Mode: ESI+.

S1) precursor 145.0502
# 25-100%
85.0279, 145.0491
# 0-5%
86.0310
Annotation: The ion is C6H9O4+. It comes off at 116 s.
Peak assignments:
- 145.0491 precursor
- 85.0279 C4H5O2+ (loss of C2H4O2)

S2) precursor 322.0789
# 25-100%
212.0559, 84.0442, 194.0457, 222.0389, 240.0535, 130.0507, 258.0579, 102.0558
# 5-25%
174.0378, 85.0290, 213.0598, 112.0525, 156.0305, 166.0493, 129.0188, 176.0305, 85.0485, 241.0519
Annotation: C11H16NO10+; most likely C11H15NO10 as [M+H]+. No structure assigned. Likely class: Carboxylic acids and derivatives. It comes off at 117 s.
Peak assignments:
- 222.0389 C10H8NO5+
- 212.0559 C9H10NO5+
- 194.0457 C9H8NO4+
- 166.0493 C8H8NO3+
- 130.0507 C5H8NO3+
- 129.0188 C5H5O4+
- 102.0558 C4H8NO2+
- 85.0290 C4H5O2+
- 84.0442 C4H6NO+
Candidates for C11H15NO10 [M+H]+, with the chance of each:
- O=C(O)CCC(NC(=O)CC(O)(CC(=O)O)C(=O)O)C(=O)O: 0.30
- O=C(O)CCC(NC(=O)C(O)(CC(=O)O)CC(=O)O)C(=O)O: 0.23
- NC(CCC(=O)O)C(=O)OC(CC(=O)O)(CC(=O)O)C(=O)O: 0.05
- not listed: 0.42

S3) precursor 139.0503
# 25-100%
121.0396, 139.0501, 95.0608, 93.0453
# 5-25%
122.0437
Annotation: Neutral formula C6H6N2O2 ([M+H]+); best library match Urocanic acid, SMILES O=C(O)C=Cc1cnc[nH]1. Belongs to Organoheterocyclic compounds > Azoles. It comes off at 119 s.
Peak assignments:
- 139.0501 precursor
- 121.0396 C6H5N2O+ (loss of H2O)
- 95.0608 C5H7N2+ (loss of CO2)
- 93.0453 C5H5N2+ (loss of CH2O2)

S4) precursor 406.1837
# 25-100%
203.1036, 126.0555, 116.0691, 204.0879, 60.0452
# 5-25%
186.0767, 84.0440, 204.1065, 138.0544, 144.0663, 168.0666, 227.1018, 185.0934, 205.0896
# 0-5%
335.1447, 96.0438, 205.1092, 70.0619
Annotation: C16H28N3O9+; most likely C16H27N3O9 as [M+H]+. No structure assigned. It comes off at 122 s.
Peak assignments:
- 335.1447 C13H23N2O8+ (loss of C3H5NO)
- 227.1018 C10H15N2O4+
- 203.1036 C8H15N2O4+
- 186.0767 C8H12NO4+
- 144.0663 C6H10NO3+
- 138.0544 C7H8NO2+
- 126.0555 C6H8NO2+
- 96.0438 C5H6NO+
- 84.0440 C4H6NO+
- 60.0452 C2H6NO+
Candidates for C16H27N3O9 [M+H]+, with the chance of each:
- CC(=O)NC1C(OCC(N)C(=O)N2CCCC2C(=O)O)OC(CO)C(O)C1O (in silico): 0.21
- not listed: 0.79

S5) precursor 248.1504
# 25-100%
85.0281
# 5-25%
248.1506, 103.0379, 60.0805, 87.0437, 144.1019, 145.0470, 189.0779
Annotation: [M+H]+ of CAR 4:0;O, C11H21NO5; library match, given at the level the spectrum supports. (acylcarnitine). It comes off at 134 s.
Peak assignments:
- 248.1506 precursor
- 144.1019 C7H14NO2+
- 103.0379 C4H7O3+
- 85.0281 C4H5O2+
- 60.0805 C3H10N+

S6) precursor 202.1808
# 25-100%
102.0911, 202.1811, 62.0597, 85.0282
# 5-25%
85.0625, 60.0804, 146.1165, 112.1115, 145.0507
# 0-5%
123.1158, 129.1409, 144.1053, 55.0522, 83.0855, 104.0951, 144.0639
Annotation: Tentative: 4-Hydroxy-1-(2-hydroxyethyl)-2,2,6,6-tetramethylpiperidine (C11H23NO2, [M+H]+), CC1(C)CC(O)CC(C)(C)N1CCO, or a close isomer. It comes off at 136 s.
Peak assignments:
- 202.1811 precursor
- 146.1165 C7H16NO2+ (loss of C4H8)
- 123.1158 C9H15+ (loss of C2H9NO2)
- 102.0911 C5H12NO+
- 83.0855 C6H11+
- 62.0597 C2H8NO+

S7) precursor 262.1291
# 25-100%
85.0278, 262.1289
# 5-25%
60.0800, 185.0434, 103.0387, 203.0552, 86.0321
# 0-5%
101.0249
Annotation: C11H19NO6, seen as [M+H]+: CAR 4:1;O2. Class: acylcarnitine. It comes off at 137 s.
Peak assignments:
- 262.1289 precursor
- 203.0552 C8H11O6+ (loss of C3H9N)
- 185.0434 C8H9O5+ (loss of C3H11NO)
- 103.0387 C4H7O3+
- 85.0278 C4H5O2+
- 60.0800 C3H10N+

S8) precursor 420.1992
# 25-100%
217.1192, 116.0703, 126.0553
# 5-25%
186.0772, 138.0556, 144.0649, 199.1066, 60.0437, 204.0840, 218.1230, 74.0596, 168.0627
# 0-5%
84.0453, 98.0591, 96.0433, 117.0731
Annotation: C17H30N3O9+; most likely C17H29N3O9 as [M+H]+. No structure assigned. Likely class: Organooxygen compounds. It comes off at 137 s.
Peak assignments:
- 217.1192 C9H17N2O4+
- 199.1066 C9H15N2O3+
- 144.0649 C6H10NO3+
- 138.0556 C7H8NO2+
- 126.0553 C6H8NO2+
- 116.0703 C5H10NO2+
- 84.0453 C4H6NO+
- 74.0596 C3H8NO+
- 60.0437 C2H6NO+
Candidates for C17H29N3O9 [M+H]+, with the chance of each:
- CC(=O)NC1C(OC(C)C(N)C(=O)N2CCCC2C(=O)O)OC(CO)C(O)C1O (in silico): 0.20
- not listed: 0.80

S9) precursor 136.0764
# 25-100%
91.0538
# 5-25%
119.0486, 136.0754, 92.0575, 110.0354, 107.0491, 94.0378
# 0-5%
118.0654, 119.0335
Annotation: The ion is C8H10NO+. Likely class: Phenols. May be an in-source fragment. It comes off at 146 s.
Peak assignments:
- 136.0754 precursor
- 119.0486 C8H7O+ (loss of NH3)
- 118.0654 C8H8N+ (loss of H2O)
- 107.0491 C7H7O+ (loss of CH3N)
- 91.0538 C7H7+ (loss of CH3NO)

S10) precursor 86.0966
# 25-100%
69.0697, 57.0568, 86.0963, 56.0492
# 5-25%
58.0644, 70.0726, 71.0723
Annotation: The ion is C5H12N+. It comes off at 146 s.
Peak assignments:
- 86.0963 precursor
- 69.0697 C5H9+ (loss of NH3)
- 58.0644 C3H8N+ (loss of C2H4)
- 56.0492 C3H6N+ (loss of C2H6)

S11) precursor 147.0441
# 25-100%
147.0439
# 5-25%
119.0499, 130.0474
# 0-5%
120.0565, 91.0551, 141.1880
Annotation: The ion is C9H7O2+. May be an in-source fragment. It comes off at 148 s.
Peak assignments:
- 147.0439 precursor
- 119.0499 C8H7O+ (loss of CO)
- 91.0551 C7H7+ (loss of C2O2)

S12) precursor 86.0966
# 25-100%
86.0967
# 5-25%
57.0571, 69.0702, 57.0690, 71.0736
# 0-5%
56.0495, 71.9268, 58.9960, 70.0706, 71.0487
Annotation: The ion is C5H12N+. It comes off at 177 s.
Peak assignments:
- 86.0967 precursor
- 69.0702 C5H9+ (loss of NH3)
- 57.0690 C4H9+ (loss of CH3N)
- 56.0495 C3H6N+ (loss of C2H6)

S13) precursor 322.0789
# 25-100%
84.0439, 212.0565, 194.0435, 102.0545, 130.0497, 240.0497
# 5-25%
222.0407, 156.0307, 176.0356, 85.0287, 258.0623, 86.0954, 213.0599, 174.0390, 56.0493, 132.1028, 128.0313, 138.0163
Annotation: C11H16NO10+; most likely C11H15NO10 as [M+H]+. No structure assigned. Likely class: Carboxylic acids and derivatives. It comes off at 179 s.
Peak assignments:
- 240.0497 C10H10NO6+ (loss of CH6O4)
- 222.0407 C10H8NO5+
- 174.0390 C6H8NO5+
- 130.0497 C5H8NO3+
- 102.0545 C4H8NO2+
- 86.0954 C5H12N+
- 85.0287 C4H5O2+
- 84.0439 C4H6NO+
- 56.0493 C3H6N+
Candidates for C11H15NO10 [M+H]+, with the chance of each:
- O=C(O)CCC(NC(=O)CC(O)(CC(=O)O)C(=O)O)C(=O)O: 0.30
- O=C(O)CCC(NC(=O)C(O)(CC(=O)O)CC(=O)O)C(=O)O: 0.23
- NC(CCC(=O)O)C(=O)OC(CC(=O)O)(CC(=O)O)C(=O)O: 0.05
- not listed: 0.42

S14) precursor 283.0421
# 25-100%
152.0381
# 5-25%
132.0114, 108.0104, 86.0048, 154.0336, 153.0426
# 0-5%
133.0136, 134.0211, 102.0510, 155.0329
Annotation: Unknown. It comes off at 179 s.

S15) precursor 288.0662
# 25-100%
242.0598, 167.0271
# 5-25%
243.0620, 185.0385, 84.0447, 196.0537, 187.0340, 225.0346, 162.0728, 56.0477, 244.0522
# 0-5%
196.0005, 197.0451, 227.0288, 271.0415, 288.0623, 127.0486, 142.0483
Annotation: C10H14N3O5S+; most likely C10H13N3O5S as [M+H]+. No structure assigned. Likely class: Carboxylic acids and derivatives. It comes off at 223 s.
Peak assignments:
- 288.0623 precursor
- 242.0598 C9H12N3O3S+ (loss of CH2O2)
- 197.0451 C9H9O5+ (loss of CH5N3S)
- 196.0537 C8H10N3OS+ (loss of C2H4O4)
- 187.0340 C6H7N2O5+
- 185.0385 C7H9N2O2S+
- 167.0271 C7H7N2OS+
- 84.0447 C4H6NO+
Candidates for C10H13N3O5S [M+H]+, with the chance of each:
- NC(CCc1nc(C(=O)NCC(=O)O)cs1)C(=O)O: 0.34
- not listed: 0.66

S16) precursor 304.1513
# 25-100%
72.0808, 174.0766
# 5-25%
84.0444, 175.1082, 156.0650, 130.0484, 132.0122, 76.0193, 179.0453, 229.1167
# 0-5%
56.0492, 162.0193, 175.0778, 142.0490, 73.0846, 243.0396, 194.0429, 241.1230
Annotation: C12H22N3O6+; most likely C12H21N3O6 as [M+H]+. No structure assigned. It comes off at 251 s.
Peak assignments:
- 175.1082 C7H15N2O3+
- 174.0766 C7H12NO4+
- 156.0650 C7H10NO3+
- 84.0444 C4H6NO+
- 72.0808 C4H10N+
- 56.0492 C3H6N+
Candidates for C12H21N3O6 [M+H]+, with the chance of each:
- gamma-Glu-Val-Gly, CC(C)C(NC(=O)CCC(N)C(=O)O)C(=O)NCC(=O)O: 0.11
- not listed: 0.89

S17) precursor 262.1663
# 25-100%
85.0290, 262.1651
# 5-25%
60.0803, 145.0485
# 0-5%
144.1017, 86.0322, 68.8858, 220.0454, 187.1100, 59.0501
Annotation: Fragments are those of a acylcarnitine. Mass fits CAR 5:0;O, C12H23NO5, as [M+H]+. It comes off at 271 s.
Peak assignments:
- 262.1651 precursor
- 145.0485 C6H9O4+
- 144.1017 C7H14NO2+
- 85.0290 C4H5O2+
- 60.0803 C3H10N+

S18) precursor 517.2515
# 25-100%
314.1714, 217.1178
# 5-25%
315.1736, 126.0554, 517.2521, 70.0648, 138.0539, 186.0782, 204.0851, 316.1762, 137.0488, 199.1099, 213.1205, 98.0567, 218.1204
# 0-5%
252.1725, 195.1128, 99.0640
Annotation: C22H37N4O10+; most likely C22H36N4O10 as [M+H]+. No structure assigned. Likely class: Polypeptides. It comes off at 297 s.
Peak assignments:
- 517.2521 precursor
- 314.1714 C14H24N3O5+
- 217.1178 C9H17N2O4+
- 195.1128 C10H15N2O2+
- 126.0554 C6H8NO2+
- 70.0648 C4H8N+
Candidates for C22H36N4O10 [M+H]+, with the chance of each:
- CC(=O)NC1C(OC(C)C(NC(=O)C2CCCN2C(=O)C2CCCN2)C(=O)O)OC(CO)C(O)C1O (in silico): 0.22
- not listed: 0.78

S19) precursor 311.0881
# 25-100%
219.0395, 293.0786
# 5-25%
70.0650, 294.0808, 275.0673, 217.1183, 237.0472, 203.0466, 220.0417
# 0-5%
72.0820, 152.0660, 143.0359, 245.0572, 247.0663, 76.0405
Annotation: Unassigned. It comes off at 297 s.

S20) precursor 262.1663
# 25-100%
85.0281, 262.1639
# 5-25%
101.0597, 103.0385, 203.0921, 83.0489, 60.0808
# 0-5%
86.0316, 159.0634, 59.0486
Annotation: [M+H]+ of CAR 5:0;O, C12H23NO5 (rule-based lipid annotation). It comes off at 301 s.
Peak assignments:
- 262.1639 precursor
- 203.0921 C9H15O5+ (loss of C3H9N)
- 103.0385 C4H7O3+
- 101.0597 C5H9O2+
- 85.0281 C4H5O2+
- 83.0489 C5H7O+
- 60.0808 C3H10N+

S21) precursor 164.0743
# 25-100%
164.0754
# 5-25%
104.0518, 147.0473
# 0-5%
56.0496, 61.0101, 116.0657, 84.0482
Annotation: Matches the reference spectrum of Methionine methyl ester. Formula C6H13NO2S, ion [M+H]+, structure COC(=O)C(N)CCSC. Class: Carboxylic acids and derivatives. It comes off at 312 s.
Peak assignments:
- 164.0754 precursor
- 147.0473 C6H11O2S+ (loss of NH3)
- 104.0518 C4H10NS+ (loss of C2H4O2)
- 61.0101 C2H5S+
- 56.0496 C3H6N+

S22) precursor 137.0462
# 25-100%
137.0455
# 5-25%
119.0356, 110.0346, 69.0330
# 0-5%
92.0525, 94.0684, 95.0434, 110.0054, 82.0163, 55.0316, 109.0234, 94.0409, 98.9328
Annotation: C5H5N4O+; most likely C5H4N4O as [M+H]+. No structure assigned. It comes off at 319 s.
Peak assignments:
- 137.0455 precursor
- 119.0356 C5H3N4+ (loss of H2O)
- 110.0346 C4H4N3O+ (loss of HCN)
- 94.0409 C4H4N3+ (loss of HNCO)
- 82.0163 C3H2N2O+•
Candidates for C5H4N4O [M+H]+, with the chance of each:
- Allopurinol, Oc1ncnc2n[nH]cc12: 0.30
- Hypoxanthine, Oc1ncnc2nc[nH]c12: 0.14
- 9-hydroxypurine, On1cnc2cncnc21: 0.05
- not listed: 0.51

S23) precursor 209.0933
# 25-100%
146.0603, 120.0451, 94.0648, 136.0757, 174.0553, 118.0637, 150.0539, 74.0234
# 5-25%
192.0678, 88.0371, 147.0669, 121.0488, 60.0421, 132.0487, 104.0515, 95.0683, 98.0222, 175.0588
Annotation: [M+H]+ of Kynurenine (C10H12N2O3); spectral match. Nc1ccccc1C(=O)CC(N)C(=O)O. Compound class: Organic oxygen compounds > Organooxygen compounds. It comes off at 319 s.
Peak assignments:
- 174.0553 C10H8NO2+ (loss of H2O + NH3)
- 150.0539 C8H8NO2+ (loss of C2H5NO)
- 146.0603 C9H8NO+ (loss of CH5NO2)
- 136.0757 C8H10NO+ (*CC(=O)c1ccccc1N)
- 120.0451 C7H6NO+ (*C(=O)c1ccccc1N)
- 94.0648 C6H8N+ (*c1ccccc1N)
- 74.0234 C2H4NO2+

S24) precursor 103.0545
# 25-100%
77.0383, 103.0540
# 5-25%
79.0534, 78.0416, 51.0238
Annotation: The ion is C8H7+. It comes off at 331 s.
Peak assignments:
- 103.0540 precursor
- 77.0383 C6H5+ (loss of C2H2)
- 51.0238 C4H3+ (loss of C4H4)

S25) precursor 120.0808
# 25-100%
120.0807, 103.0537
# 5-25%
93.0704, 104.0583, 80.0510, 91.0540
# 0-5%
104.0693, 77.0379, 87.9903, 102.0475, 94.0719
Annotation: The ion is C8H10N+. It comes off at 359 s.
Peak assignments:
- 120.0807 precursor
- 103.0537 C8H7+ (loss of NH3)
- 93.0704 C7H9+ (loss of HCN)
- 91.0540 C7H7+ (loss of CH3N)
- 77.0379 C6H5+ (loss of C2H5N)

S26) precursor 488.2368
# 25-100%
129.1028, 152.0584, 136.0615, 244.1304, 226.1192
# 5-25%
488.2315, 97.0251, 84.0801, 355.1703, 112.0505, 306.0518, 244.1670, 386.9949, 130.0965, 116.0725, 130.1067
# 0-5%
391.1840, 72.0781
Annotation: C20H34N5O9+; most likely C20H33N5O9 as [M+H]+. No structure assigned. Likely class: Polypeptides. It comes off at 361 s.
Peak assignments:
- 488.2315 precursor
- 355.1703 C13H27N2O9+
- 226.1192 C10H16N3O3+
- 152.0584 C7H8N2O2+•
- 136.0615 C5H6N5+
- 130.0965 C5H12N3O+
- 129.1028 C6H13N2O+
- 112.0505 C4H6N3O+
- 84.0801 C5H10N+
Candidates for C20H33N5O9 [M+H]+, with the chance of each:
- Ac-SDKP, CC(=O)NC(CO)C(=O)NC(CC(=O)O)C(=O)NC(CCCCN)C(=O)N1CCCC1C(=O)O: 0.50
- NCCCCC(NC(=O)C(CC(=O)O)NC(=O)C(N)CCC(=O)O)C(=O)N1CCCC1C(=O)O (in silico): 0.06
- not listed: 0.44

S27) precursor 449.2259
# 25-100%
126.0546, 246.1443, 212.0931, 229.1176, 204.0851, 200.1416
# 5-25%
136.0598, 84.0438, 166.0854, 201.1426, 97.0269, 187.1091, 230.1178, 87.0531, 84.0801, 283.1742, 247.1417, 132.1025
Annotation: C18H33N4O9+; most likely C18H32N4O9 as [M+H]+. No structure assigned. It comes off at 380 s.
Peak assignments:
- 283.1742 C12H27O7+
- 246.1443 C10H20N3O4+
- 230.1178 C14H16NO2+
- 229.1176 C10H17N2O4+
- 166.0854 C9H12NO2+
- 136.0598 C4H10NO4+
- 132.1025 C6H14NO2+
- 126.0546 C6H8NO2+
- 97.0269 C3H3N3O+•
- 84.0801 C5H10N+
- 84.0438 C4H6NO+
Candidates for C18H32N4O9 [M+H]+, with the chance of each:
- CC(=O)NC1C(NC(=O)CC(N)C(=O)NC(CC(C)C)C(=O)O)OC(CO)C(O)C1O (in silico): 0.10
- CCC(C)C(NC(=O)C(N)CC(=O)NC1OC(CO)C(O)C(O)C1NC(C)=O)C(=O)O (in silico): 0.03
- not listed: 0.87

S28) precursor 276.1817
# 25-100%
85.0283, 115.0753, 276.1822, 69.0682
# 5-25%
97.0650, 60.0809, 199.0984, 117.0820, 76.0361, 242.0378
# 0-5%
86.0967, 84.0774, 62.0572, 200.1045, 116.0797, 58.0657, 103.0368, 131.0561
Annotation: Level 3: CAR 6:0;O | C13H25NO5 | [M+H]+. Only the carbons, unsaturation and extra oxygens of the chain are known. It comes off at 380 s.
Peak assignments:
- 276.1822 precursor
- 115.0753 C6H11O2+
- 97.0650 C6H9O+
- 86.0967 C5H12N+
- 85.0283 C4H5O2+
- 60.0809 C3H10N+

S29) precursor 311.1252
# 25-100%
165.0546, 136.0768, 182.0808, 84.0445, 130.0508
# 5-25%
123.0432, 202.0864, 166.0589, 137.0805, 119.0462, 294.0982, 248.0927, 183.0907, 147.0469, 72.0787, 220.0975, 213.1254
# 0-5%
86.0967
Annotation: [M+H]+, C14H18N2O6, NC(CCC(=O)NC(Cc1ccc(O)cc1)C(=O)O)C(=O)O, Glutamyltyrosine [level 2]. Belongs to Organic acids and derivatives / Carboxylic acids and derivatives. It comes off at 384 s.
Peak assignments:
- 294.0982 C14H16NO6+ (loss of NH3)
- 248.0927 C13H14NO4+ (loss of CH5NO2)
- 202.0864 C12H12NO2+
- 182.0808 C9H12NO3+ (*NC(Cc1ccc(O)cc1)C(=O)O)
- 165.0546 C9H9O3+ (*C(Cc1ccc(O)cc1)C(=O)O)
- 130.0508 C5H8NO3+ (*C(=O)CCC(N)C(=O)O)
- 123.0432 C7H7O2+
- 84.0445 C4H6NO+

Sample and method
Sample origin: Homo sapiens
Mass spectrometer: 6545 Q-TOF LC/MS
Preparation in this study: 5 million A549 cells extracted with cold methanol/water, lyophilized, redissolved in acetonitrile/water; Agilent 1290 UHPLC with Poroshell 120 SB-C18 column, Agilent 6545 Q-TOF.
Sample: material: lung cancer cell lysate; strain: A549
Study: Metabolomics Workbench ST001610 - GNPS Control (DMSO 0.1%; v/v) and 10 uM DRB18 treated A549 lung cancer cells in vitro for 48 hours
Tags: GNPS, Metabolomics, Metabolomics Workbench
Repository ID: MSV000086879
